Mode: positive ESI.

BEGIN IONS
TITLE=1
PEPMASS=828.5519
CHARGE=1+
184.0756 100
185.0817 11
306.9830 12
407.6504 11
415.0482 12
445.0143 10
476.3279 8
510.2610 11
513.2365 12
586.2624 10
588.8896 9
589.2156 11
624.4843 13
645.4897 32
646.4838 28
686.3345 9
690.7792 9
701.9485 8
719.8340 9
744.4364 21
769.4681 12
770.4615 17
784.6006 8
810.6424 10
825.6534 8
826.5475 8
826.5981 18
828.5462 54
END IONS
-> phosphatidylcholine; PC 40:9; C48H78NO8P; [M+H]+. Sum composition; the individual chains are not resolved. Retention time: 4.7 min.
Peaks: 184.0756: C12H10NO+; 476.3279: C28H47NO3P+; 510.2610: C26H41NO7P+; 513.2365: C29H38O6P+; 828.5462: precursor

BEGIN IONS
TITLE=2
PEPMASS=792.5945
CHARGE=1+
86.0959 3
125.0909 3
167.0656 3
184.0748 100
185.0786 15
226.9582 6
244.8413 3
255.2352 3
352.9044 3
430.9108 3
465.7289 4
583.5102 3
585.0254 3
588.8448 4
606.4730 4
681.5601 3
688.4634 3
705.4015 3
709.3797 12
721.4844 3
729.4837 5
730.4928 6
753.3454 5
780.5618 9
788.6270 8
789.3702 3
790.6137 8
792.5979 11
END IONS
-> ether phosphatidylcholine; PC O-38:6; C46H82NO7P; [M+H]+. Retention time: 7.4 min.

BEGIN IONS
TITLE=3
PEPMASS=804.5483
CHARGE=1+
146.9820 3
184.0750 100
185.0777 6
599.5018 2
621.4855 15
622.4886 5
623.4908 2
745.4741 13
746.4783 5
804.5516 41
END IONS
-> Lipid PC 38:7 (C46H78NO8P, [M+H]+); chains and positions are not fixed. Retention time: 5.2 min.
Peaks: 745.4741: C43H70O8P+ (C3H9N lost); 804.5516: precursor

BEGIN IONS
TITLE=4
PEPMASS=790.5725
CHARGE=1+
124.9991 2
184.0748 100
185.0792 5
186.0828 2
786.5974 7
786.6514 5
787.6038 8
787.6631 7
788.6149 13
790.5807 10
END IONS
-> Level 3: PC O-38:7 | C46H80NO7P | [M+H]+. Retention time: 5.4 min.

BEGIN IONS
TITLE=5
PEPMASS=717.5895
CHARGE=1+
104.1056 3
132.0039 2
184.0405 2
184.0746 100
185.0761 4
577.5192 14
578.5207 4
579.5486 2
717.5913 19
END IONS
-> Fragments are those of a sphingomyelin. Mass fits SM 35:1;O2, C40H81N2O6P, as [M+H]+. Retention time: 5.6 min.

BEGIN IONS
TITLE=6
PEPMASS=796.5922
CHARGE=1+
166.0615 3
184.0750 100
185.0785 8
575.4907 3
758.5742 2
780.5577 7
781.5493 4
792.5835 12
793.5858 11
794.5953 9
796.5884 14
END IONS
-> Tentative composition C45H83NO8P+. Retention time: 6.2 min.
Peaks: 780.5577: C44H79NO8P+ (CH4 lost); 796.5884: precursor

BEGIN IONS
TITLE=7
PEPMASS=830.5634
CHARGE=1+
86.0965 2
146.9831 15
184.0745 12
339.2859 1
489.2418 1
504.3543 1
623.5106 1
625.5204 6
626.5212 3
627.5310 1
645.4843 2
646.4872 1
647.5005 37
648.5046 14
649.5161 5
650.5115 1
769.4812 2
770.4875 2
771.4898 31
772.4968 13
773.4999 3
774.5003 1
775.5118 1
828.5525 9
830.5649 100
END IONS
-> Lipid PC 38:5 (C46H82NO8P, [M+Na]+); chains and positions are not fixed. Retention time: 5.5 min.
Peaks: 86.0965: C5H12N+; 771.4898: C43H73NaO8P+ (C3H9N lost); 772.4968: C42H72NNaO8P+ (C4H10 lost); 830.5649: precursor

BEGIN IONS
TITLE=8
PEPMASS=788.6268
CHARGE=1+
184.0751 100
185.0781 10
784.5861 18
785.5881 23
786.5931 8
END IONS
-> C44H87NO8P+; most likely C44H86NO8P as [M+H]+. No structure assigned. Retention time: 6.1 min.

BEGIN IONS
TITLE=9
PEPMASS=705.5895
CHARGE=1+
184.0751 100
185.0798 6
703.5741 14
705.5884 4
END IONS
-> Level 3: SM 34:0;O2 | C39H81N2O6P | [M+H]+. Retention time: 5.3 min.

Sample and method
Source: Homo sapiens
MS platform: maXis
Preparation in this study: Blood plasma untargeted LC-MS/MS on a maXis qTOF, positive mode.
Run details: treatment: probe drugs (omeprazole, dextromethorphan, caffeine, midazolam); method: LC-MS/MS positive mode maXis; clinical group: after antibiotics; time: 060 min after dosing; material: blood plasma
Data set: INN - Drug Metabolism Blood
Keywords: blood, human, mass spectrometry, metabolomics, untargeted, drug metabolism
